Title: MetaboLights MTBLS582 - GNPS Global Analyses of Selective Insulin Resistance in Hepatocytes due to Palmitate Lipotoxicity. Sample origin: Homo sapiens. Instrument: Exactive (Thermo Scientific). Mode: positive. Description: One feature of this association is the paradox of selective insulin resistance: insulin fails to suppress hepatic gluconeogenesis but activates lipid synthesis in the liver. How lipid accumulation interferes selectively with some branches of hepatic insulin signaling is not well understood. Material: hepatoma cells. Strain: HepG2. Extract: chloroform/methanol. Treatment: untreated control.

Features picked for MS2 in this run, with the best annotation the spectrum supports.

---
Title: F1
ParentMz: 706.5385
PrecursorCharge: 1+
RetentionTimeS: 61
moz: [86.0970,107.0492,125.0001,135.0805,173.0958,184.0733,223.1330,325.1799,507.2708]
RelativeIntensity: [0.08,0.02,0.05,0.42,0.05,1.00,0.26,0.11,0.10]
label: ["C5H12N+",null,"C2H6O4P+","C9H11O+","C12H13O+","C5H15NO4P+","C13H19O3+","C21H25O3+",null]
ID: PC 30:0, C38H76NO8P, [M+H]+; phosphatidylcholine by its class-specific fragments. Sum composition; the individual chains are not resolved.

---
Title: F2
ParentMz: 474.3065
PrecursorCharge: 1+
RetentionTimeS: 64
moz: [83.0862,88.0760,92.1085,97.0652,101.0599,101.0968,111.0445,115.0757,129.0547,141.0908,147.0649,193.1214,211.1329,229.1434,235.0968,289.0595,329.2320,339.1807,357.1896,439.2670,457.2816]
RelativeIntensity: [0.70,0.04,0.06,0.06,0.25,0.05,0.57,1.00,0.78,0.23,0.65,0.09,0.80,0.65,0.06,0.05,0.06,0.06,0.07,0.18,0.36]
label: ["C6H11+",null,null,"C6H9O+","C5H9O2+","C6H13O+","C6H7O2+","C6H11O2+","C6H9O3+","C8H13O2+","C6H11O4+",null,"C12H19O3+","C12H21O4+","C13H15O4+",null,null,null,null,null,"C24H41O8+ (loss of NH3)"]
ID: Composition C24H44NO8+; not identified further.

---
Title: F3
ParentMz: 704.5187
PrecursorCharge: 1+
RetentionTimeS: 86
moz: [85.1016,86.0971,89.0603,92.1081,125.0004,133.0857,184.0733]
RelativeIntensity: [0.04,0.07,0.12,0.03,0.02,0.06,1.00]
label: [null,"C5H12N+",null,null,null,null,"C5H15NO4P+"]
ID: Ion C38H75NO8P+, likely [M+H]+ of C38H74NO8P; structure open. Class: Glycerophospholipids.

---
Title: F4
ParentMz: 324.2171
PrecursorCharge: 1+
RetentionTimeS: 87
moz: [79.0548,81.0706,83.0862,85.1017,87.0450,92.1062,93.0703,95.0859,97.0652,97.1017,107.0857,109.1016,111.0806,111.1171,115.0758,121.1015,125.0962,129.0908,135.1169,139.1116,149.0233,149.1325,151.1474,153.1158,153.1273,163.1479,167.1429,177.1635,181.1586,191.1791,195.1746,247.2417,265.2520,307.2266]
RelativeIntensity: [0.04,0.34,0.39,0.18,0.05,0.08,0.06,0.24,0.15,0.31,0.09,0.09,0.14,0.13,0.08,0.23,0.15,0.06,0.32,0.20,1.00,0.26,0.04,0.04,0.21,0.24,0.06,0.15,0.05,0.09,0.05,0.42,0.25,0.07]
label: [null,"C6H9+","C6H11+","C6H13+","C4H7O2+",null,"C7H9+","C7H11+","C6H9O+","C7H13+","C8H11+","C8H13+","C7H11O+","C8H15+","C6H11O2+","C9H13+","C8H13O+","C7H13O2+","C10H15+","C9H15O+","C8H5O3+","C11H17+",null,null,"C10H17O+","C12H19+","C11H19O+","C13H21+","C12H21O+",null,"C13H23O+",null,null,null]
ID: Composition C18H30NO4+; not identified further.
Ranked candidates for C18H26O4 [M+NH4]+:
- 30% Dipentyl phthalate, CCCCCOC(=O)c1ccccc1C(=O)OCCCCC
- 70% not listed

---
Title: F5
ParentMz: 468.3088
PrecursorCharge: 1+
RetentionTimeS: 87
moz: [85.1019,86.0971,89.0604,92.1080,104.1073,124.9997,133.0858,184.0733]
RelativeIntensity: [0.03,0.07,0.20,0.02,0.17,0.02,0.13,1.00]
label: [null,"C5H12N+","C4H9O2+",null,"C5H14NO+",null,"C6H13O3+","C5H15NO4P+"]
ID: LPC 14:0, C22H46NO7P, [M+H]+; lysophosphatidylcholine by its class-specific fragments.

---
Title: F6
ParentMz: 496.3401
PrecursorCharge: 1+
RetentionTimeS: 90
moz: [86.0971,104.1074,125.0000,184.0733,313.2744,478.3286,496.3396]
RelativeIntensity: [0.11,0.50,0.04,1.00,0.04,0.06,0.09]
label: ["C5H12N+","C5H14NO+","C2H6O4P+","C5H15NO4P+",null,null,"C24H51NO7P+ precursor"]
ID: Level 3: LPC 16:0 | C24H50NO7P | [M+H]+. Branching and the place of the chain on the backbone are not determined.

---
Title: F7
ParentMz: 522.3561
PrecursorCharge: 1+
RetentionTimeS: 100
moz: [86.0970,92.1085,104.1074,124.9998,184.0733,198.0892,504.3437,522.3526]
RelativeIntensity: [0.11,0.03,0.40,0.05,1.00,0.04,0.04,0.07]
label: ["C5H12N+",null,"C5H14NO+","C2H6O4P+","C5H15NO4P+",null,null,"C26H53NO7P+ precursor"]
ID: Lipid: LPC 18:1 (C26H52NO7P, [M+H]+).

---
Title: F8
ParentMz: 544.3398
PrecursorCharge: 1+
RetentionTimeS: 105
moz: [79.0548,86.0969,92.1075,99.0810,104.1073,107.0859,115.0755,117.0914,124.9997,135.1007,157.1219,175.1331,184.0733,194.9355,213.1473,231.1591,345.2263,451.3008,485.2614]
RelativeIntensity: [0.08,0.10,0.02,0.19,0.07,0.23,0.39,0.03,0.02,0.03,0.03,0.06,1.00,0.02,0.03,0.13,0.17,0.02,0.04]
label: ["C6H7+","C5H12N+",null,"C6H11O+","C5H14NO+","C8H11+","C6H11O2+",null,null,null,null,"C9H19O3+","C5H15NO4P+",null,null,"C12H23O4+",null,null,null]
ID: Lipid: LPC 20:4 (C28H50NO7P, [M+H]+). Double-bond position and branching are not determined.

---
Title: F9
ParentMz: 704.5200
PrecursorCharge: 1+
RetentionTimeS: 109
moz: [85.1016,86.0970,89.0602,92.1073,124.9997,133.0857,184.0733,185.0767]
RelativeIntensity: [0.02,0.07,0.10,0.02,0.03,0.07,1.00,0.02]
label: [null,"C5H12N+",null,null,null,null,"C5H15NO4P+",null]
ID: PC 30:1, C38H74NO8P, [M+H]+; phosphatidylcholine by its class-specific fragments. Only the total of carbons and double bonds is known.

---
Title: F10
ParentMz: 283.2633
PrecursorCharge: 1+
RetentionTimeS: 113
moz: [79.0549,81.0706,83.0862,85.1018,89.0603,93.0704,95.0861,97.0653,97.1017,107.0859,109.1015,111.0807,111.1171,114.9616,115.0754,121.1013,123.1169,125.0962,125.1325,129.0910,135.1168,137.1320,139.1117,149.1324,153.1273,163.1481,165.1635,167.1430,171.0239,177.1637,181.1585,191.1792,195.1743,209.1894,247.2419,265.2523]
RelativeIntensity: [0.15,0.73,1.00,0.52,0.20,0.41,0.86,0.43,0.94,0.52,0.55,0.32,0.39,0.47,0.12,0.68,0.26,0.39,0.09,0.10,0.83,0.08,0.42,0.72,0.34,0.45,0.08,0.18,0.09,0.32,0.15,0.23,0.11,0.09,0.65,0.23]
label: ["C6H7+","C6H9+","C6H11+","C6H13+",null,"C7H9+","C7H11+","C6H9O+","C7H13+","C8H11+","C8H13+","C7H11O+","C8H15+",null,"C6H11O2+","C9H13+","C9H15+","C8H13O+","C9H17+","C7H13O2+","C10H15+",null,"C9H15O+","C11H17+","C10H17O+",null,"C12H21+","C11H19O+",null,null,"C12H21O+",null,"C13H23O+ (loss of C5H12O)",null,null,null]
ID: Composition C18H35O2+; not identified further.

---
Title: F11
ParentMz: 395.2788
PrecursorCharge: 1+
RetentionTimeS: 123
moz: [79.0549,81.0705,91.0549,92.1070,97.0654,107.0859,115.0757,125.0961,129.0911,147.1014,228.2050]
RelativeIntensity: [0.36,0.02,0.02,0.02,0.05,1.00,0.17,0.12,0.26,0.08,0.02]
label: ["C6H7+",null,null,null,"C6H9O+","C8H11+","C6H11O2+","C8H13O+","C7H13O2+","C7H15O3+",null]
ID: Formula only (level 4): ion C23H39O5+; adduct uncertain.

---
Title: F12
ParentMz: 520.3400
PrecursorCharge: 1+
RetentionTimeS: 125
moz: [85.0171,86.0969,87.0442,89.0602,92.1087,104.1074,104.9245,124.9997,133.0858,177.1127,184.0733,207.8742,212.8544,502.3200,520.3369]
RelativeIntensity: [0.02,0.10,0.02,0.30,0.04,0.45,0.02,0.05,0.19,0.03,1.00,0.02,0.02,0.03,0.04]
label: [null,"C5H12N+",null,null,null,"C5H14NO+",null,"C2H6O4P+",null,null,"C5H15NO4P+",null,null,null,"C26H51NO7P+ precursor"]
ID: Lipid: LPC 18:2 (C26H50NO7P, [M+H]+). Double-bond position and branching are not determined.

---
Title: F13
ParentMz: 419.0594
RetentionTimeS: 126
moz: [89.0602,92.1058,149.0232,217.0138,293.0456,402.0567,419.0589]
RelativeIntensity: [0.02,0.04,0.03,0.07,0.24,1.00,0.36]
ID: Unassigned.

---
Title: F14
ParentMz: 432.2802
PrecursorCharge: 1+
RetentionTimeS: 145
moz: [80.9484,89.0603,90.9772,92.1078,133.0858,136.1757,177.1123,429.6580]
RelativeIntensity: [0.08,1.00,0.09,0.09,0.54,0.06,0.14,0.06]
label: [null,"C4H9O2+",null,null,"C6H13O3+",null,"C8H17O4+",null]
ID: [M+NH4]+ of C18H38O10: Nonaethylene glycol, OCCOCCOCCOCCOCCOCCOCCOCCOCCO, or an isomer much like it.
Ranked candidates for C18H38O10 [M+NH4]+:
- 42% Nonaethylene glycol, OCCOCCOCCOCCOCCOCCOCCOCCOCCO
- 58% not listed

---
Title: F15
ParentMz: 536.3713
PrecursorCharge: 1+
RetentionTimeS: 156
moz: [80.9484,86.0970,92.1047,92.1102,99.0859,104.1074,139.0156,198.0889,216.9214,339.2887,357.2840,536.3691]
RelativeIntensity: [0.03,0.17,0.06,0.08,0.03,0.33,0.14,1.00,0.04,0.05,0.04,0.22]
label: [null,"C5H12N+",null,null,null,"C5H14NO+","C3H8O4P+","C6H17NO4P+",null,null,null,"C27H55NO7P+ precursor"]
ID: Composition C27H55NO7P+; not identified further. Class: Glycerophospholipids.
Ranked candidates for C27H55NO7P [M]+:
- 47% CCCCCCCCC=CCCCCCCCC(=O)OCC(O)COP(=O)(OC)OCC[N+](C)(C)C
- 5% CCCCCCCCC=CCCCCCCCC(=O)OC(CO)COP(=O)(OC)OCC[N+](C)(C)C (in silico)
- 48% not listed

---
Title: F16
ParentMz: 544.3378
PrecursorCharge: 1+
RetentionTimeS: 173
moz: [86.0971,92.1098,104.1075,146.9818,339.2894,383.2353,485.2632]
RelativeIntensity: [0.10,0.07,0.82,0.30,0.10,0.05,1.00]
label: ["C5H12N+",null,"C5H14NO+","C2H5NaO4P+","C19H40NaO3+",null,null]
ID: C26H52NO7P, seen as [M+Na]+: LPC 18:1. The chain is known only by its carbons and double bonds.

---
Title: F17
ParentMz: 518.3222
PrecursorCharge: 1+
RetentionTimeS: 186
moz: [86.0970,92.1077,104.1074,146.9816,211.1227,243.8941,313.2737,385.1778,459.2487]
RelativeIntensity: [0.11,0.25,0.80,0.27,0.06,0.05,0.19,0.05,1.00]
label: ["C5H12N+",null,"C5H14NO+","C2H5NaO4P+",null,null,null,null,"C21H41NaO7P+ (loss of C3H9N)"]
ID: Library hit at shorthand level: LPC 16:0 | C24H50NO7P | [M+Na]+. Branching and the place of the chain on the backbone are not determined. Class: lysophosphatidylcholine.

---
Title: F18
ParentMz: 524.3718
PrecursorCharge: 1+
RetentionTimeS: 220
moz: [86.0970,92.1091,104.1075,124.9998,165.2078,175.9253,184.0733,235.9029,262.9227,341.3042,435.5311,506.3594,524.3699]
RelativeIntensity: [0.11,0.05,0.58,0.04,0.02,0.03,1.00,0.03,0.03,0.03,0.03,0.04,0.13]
label: ["C5H12N+",null,"C5H14NO+","C2H6O4P+",null,null,"C5H15NO4P+",null,null,null,null,null,"C26H55NO7P+ precursor"]
ID: LPC 18:0, C26H54NO7P, [M+H]+; lysophosphatidylcholine by its class-specific fragments. The spectrum gives chain length, not branching or attachment site.
